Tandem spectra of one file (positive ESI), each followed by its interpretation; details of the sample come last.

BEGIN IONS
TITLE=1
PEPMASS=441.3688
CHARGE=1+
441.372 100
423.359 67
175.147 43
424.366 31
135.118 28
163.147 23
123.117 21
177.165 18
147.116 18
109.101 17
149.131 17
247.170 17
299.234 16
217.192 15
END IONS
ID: Best ion formula, uncertain: C30H49O2+. RT = 850 s.
Annotated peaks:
  109.101: C8H13+
  147.116: C11H15+
  177.165: C13H21+
  247.170: C16H23O2+ (loss of C14H26)
  299.234: C21H31O+ (loss of C9H18O)
  423.359: C30H47O+ (loss of H2O)
  441.372: precursor

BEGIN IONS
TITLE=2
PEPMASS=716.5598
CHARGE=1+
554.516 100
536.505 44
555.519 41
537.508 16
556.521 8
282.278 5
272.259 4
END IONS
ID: [M+H-H2O]+ of HexCer 34:0;O4, C40H79NO10. RT = 811 s.
Annotated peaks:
  272.259: C16H34NO2+
  282.278: C18H36NO+
  536.505: C34H66NO3+ (loss of C6H12O6)
  554.516: C34H68NO4+ (loss of C6H10O5)

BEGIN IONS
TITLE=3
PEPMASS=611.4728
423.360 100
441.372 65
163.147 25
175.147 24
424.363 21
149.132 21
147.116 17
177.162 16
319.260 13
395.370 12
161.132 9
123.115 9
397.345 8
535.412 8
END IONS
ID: No annotation. RT = 821 s

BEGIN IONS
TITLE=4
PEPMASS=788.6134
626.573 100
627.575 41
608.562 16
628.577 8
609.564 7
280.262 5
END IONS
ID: No confident match or formula. RT = 924 s

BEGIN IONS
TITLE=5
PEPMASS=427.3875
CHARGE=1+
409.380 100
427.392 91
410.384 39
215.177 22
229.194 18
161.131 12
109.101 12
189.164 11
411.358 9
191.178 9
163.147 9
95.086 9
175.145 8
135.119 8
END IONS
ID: Ion formula C30H51O+; adduct and structure open. RT = 920 s.
Annotated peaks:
  95.086: C7H11+
  109.101: C8H13+
  189.164: C14H21+
  215.177: C16H23+
  229.194: C17H25+ (loss of C13H26O)
  409.380: C30H49+ (loss of H2O)
  411.358: C29H47O+ (loss of CH4)
  427.392: precursor
Possible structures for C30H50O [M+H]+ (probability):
  obtusifoliol, C=C(CCC(C)C1CCC2(C)C3=C(CCC12C)C1(C)CCC(O)C(C)C1CC3)C(C)C: 0.12
  cycloartenol, CC(C)=CCCC(C)C1CCC2(C)C3CCC4C(C)(C)C(O)CCC45CC35CCC12C: 0.07
  lanosterol, CC(C)=CCCC(C)C1CCC2(C)C3=C(CCC12C)C1(C)CCC(O)C(C)(C)C1CC3: 0.06
  Citrostadienol, CC=C(CCC(C)C1CCC2C3=CCC4C(C)C(O)CCC4(C)C3CCC21C)C(C)C: 0.06
  C=C(CCC=C(C)CCC=C(C)C)C1CCC2C1(C)CCC1C(C)(C)C(O)CCC12C: 0.04
  none of these: 0.65

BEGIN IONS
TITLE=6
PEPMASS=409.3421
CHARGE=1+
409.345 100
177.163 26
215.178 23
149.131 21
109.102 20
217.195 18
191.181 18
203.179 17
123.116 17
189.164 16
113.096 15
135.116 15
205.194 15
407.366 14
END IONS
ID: Ion formula C29H45O+; adduct and structure open. RT = 942 s.
Annotated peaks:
  109.102: C8H13+
  113.096: C7H13O+
  177.163: C13H21+
  189.164: C14H21+
  203.179: C15H23+
  205.194: C15H25+
  215.178: C16H23+ (loss of C13H22O)
  217.195: C16H25+ (loss of C13H20O)
  409.345: precursor
Possible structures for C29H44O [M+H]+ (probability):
  24-Norursa-3,12-dien-11-one, CC1=CCCC2(C)C1CCC1(C)C2C(=O)C=C2C3C(C)C(C)CCC3(C)CCC21C: 0.08
  CC1(C)CCC2=C(C1)C1=CCC3C4(C)CCC(=O)C(C)(C)C4CCC3(C)C1(C)CC2 (in silico): 0.03
  none of these: 0.89

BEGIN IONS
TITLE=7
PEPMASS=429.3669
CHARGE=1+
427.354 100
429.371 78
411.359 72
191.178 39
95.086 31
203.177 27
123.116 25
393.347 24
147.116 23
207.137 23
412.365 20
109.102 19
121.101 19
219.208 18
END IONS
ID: Ion C24H49N2O4+; neutral C24H48N2O4, RDBE 2; structure open. RT = 869 s.
Annotated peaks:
  95.086: C7H11+
  109.102: C8H13+
  147.116: C11H15+
  207.137: C13H19O2+
  219.208: C11H27N2O2+
  393.347: C24H45N2O2+ (loss of 2 H2O)
  411.359: C24H47N2O3+ (loss of H2O)
  429.371: precursor

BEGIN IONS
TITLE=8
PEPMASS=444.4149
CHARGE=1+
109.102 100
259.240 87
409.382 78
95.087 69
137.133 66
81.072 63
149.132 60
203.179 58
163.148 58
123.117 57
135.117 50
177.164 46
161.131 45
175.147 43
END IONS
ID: C30H54NO+; most likely C30H50O as [M+NH4]+. No structure assigned. RT = 906 s.
Annotated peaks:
  95.087: C7H11+
  109.102: C8H13+
  137.133: C10H17+
  177.164: C13H21+
  203.179: C15H23+
  259.240: C19H31+ (loss of C11H23NO)
  409.382: C30H49+ (loss of H2O + NH3)
Possible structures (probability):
  2,3-Oxidosqualene, CC(C)=CCCC(C)=CCCC(C)=CCCC=C(C)CCC=C(C)CCC1OC1(C)C as [M+NH4]+: 0.18
  C=CC(C)(O)CCC=C(C)CCC=C(C)CCC=C(C)CCC=C(C)CCC=C(C)C as [M+NH4]+: 0.04
  12-hydroxysqualene, CC(C)=CCCC(C)=CCCC(C)=CCC(O)C=C(C)CCC=C(C)CCC=C(C)C as [M+NH4]+: 0.03
  CC(C)=CCCC(C)(O)C1CCC2(C)C1CCC1C3(C)CCC(N)C(C)(C)C3CCC12C as [M+H]+: 0.03
  none of these: 0.72

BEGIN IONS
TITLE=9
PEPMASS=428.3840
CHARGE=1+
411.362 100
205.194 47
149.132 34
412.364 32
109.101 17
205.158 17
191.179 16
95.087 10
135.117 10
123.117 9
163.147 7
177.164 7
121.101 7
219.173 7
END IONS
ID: C29H50NO+; most likely C29H46O as [M+NH4]+. No structure assigned. RT = 977 s.
Annotated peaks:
  95.087: C7H11+
  109.101: C8H13+
  177.164: C13H21+
  205.158: C14H21O+
  205.194: C15H25+
  219.173: C15H23O+
  411.362: C29H47O+ (loss of NH3)
Possible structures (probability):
  CC1CCC2(C)CCC3(C)C(=CCC4C5(C)CCC(O)C(C)(N)C5CCC43C)C2C1C as [M+H]+: 0.10
  CC1CCC2(C)CCC3(C)C(=CCC4C5(C)CCC(=O)C(C)C5CCC43C)C2C1C as [M+NH4]+: 0.06
  none of these: 0.84

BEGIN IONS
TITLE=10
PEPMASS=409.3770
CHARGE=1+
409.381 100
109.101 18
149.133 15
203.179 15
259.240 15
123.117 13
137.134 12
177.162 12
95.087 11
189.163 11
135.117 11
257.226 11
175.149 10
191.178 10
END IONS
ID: Ion formula C30H49+; adduct and structure open. RT = 905 s.
Annotated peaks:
  95.087: C7H11+
  109.101: C8H13+
  137.134: C10H17+
  177.162: C13H21+
  189.163: C14H21+
  203.179: C15H23+
  257.226: C19H29+ (loss of C11H20)
  259.240: C19H31+ (loss of C11H18)
  409.381: precursor

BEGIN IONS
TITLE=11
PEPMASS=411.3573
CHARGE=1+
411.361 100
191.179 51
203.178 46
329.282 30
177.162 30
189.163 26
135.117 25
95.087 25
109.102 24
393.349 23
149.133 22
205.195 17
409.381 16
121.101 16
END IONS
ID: Ion formula C29H47O+; adduct and structure open. Class: Prenol lipids. RT = 975 s.
Annotated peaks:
  95.087: C7H11+
  109.102: C8H13+
  177.162: C13H21+
  189.163: C14H21+
  203.178: C15H23+
  205.195: C15H25+
  329.282: C23H37O+ (loss of C6H10)
  393.349: C29H45+ (loss of H2O)
  411.361: precursor

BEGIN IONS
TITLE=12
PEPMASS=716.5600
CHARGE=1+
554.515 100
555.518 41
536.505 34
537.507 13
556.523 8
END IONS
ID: [M+H-H2O]+ of HexCer 34:0;O4, C40H79NO10. RT = 812 s.
Annotated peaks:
  536.505: C34H66NO3+ (loss of C6H12O6)
  554.515: C34H68NO4+ (loss of C6H10O5)

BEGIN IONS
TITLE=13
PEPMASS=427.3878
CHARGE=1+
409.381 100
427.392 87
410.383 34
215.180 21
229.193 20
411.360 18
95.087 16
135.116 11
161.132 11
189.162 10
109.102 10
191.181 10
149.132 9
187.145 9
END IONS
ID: Ion formula C30H51O+; adduct and structure open. RT = 918 s.
Annotated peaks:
  95.087: C7H11+
  109.102: C8H13+
  189.162: C14H21+
  215.180: C16H23+
  229.193: C17H25+ (loss of C13H26O)
  409.381: C30H49+ (loss of H2O)
  411.360: C29H47O+ (loss of CH4)
  427.392: precursor
Possible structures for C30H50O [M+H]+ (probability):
  obtusifoliol, C=C(CCC(C)C1CCC2(C)C3=C(CCC12C)C1(C)CCC(O)C(C)C1CC3)C(C)C: 0.12
  cycloartenol, CC(C)=CCCC(C)C1CCC2(C)C3CCC4C(C)(C)C(O)CCC45CC35CCC12C: 0.07
  lanosterol, CC(C)=CCCC(C)C1CCC2(C)C3=C(CCC12C)C1(C)CCC(O)C(C)(C)C1CC3: 0.06
  Citrostadienol, CC=C(CCC(C)C1CCC2C3=CCC4C(C)C(O)CCC4(C)C3CCC21C)C(C)C: 0.06
  C=C(CCC=C(C)CCC=C(C)C)C1CCC2C1(C)CCC1C(C)(C)C(O)CCC12C: 0.04
  none of these: 0.65

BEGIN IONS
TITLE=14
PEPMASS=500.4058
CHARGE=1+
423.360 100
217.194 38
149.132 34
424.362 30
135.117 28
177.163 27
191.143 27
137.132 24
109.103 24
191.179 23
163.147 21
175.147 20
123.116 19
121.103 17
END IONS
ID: Level 3: C32H50O3 | [M+NH4]+ | CC(=O)OC1CC(=O)C2(C)C(CCC3(C)C2CCC2C4(C)CCC(C(C)C)=C4CCC23C)C1(C)C or isomer. RT = 823 s.
Annotated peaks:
  109.103: C8H13+
  137.132: C10H17+
  177.163: C13H21+
  217.194: C16H25+
  423.360: C30H47O+ (loss of C2H7NO2)

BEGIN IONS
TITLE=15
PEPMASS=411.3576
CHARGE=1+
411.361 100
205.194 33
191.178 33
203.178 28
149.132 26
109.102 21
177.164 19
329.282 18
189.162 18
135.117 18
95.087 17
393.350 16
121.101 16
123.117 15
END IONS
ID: Ion formula C29H47O+; adduct and structure open. Class: Prenol lipids. RT = 977 s.
Annotated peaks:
  95.087: C7H11+
  109.102: C8H13+
  177.164: C13H21+
  189.162: C14H21+
  203.178: C15H23+
  205.194: C15H25+
  329.282: C23H37O+ (loss of C6H10)
  393.350: C29H45+ (loss of H2O)
  411.361: precursor

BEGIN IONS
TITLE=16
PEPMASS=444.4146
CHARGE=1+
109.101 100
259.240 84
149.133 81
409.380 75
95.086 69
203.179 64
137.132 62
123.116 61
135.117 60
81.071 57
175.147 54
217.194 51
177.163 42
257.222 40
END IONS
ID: C30H54NO+; most likely C30H50O as [M+NH4]+. No structure assigned. RT = 907 s.
Annotated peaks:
  81.071: C6H9+
  95.086: C7H11+
  109.101: C8H13+
  137.132: C10H17+
  177.163: C13H21+
  203.179: C15H23+
  217.194: C16H25+
  259.240: C19H31+ (loss of C11H23NO)
  409.380: C30H49+ (loss of H2O + NH3)
Possible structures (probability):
  2,3-Oxidosqualene, CC(C)=CCCC(C)=CCCC(C)=CCCC=C(C)CCC=C(C)CCC1OC1(C)C as [M+NH4]+: 0.18
  C=CC(C)(O)CCC=C(C)CCC=C(C)CCC=C(C)CCC=C(C)CCC=C(C)C as [M+NH4]+: 0.04
  12-hydroxysqualene, CC(C)=CCCC(C)=CCCC(C)=CCC(O)C=C(C)CCC=C(C)CCC=C(C)C as [M+NH4]+: 0.03
  CC(C)=CCCC(C)(O)C1CCC2(C)C1CCC1C3(C)CCC(N)C(C)(C)C3CCC12C as [M+H]+: 0.03
  none of these: 0.72

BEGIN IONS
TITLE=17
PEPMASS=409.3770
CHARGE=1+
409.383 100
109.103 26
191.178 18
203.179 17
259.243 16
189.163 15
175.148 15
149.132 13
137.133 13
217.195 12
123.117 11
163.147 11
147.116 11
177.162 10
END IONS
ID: Ion formula C30H49+; adduct and structure open. RT = 903 s.
Annotated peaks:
  109.103: C8H13+
  137.133: C10H17+
  147.116: C11H15+
  177.162: C13H21+
  189.163: C14H21+
  203.179: C15H23+
  217.195: C16H25+ (loss of C14H24)
  259.243: C19H31+ (loss of C11H18)
  409.383: precursor
Possible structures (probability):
  beta-amyrin, CC1(C)CCC2(C)CCC3(C)C(=CCC4C5(C)CCC(O)C(C)(C)C5CCC43C)C2C1 as [M+H-H2O]+: 0.07
  Dammarenediol II, CC(C)=CCCC(C)(O)C1CCC2(C)C1CCC1C3(C)CCC(O)C(C)(C)C3CCC12C as [M+H-2H2O]+: 0.06
  none of these: 0.87

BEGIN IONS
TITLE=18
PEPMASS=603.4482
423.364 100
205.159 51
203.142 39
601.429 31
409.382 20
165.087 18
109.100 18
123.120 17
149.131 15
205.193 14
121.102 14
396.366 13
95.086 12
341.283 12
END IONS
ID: Not annotated. RT = 933 s

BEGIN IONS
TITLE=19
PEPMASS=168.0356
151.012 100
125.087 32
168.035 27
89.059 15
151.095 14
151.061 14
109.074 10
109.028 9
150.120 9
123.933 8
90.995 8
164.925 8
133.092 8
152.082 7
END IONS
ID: Not annotated. RT = 908 s

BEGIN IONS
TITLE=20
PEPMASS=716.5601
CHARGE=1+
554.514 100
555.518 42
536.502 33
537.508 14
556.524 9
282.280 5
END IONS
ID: [M+H-H2O]+ of HexCer 34:0;O4, C40H79NO10. RT = 812 s.
Annotated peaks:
  282.280: C18H36NO+
  536.502: C34H66NO3+ (loss of C6H12O6)
  554.514: C34H68NO4+ (loss of C6H10O5)

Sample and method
Source given for the study: eudicotyledons
MS platform: Maxis II q-TOF
Preparation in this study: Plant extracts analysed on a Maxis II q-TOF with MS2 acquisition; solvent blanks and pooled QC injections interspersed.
Data set: Various plant parts
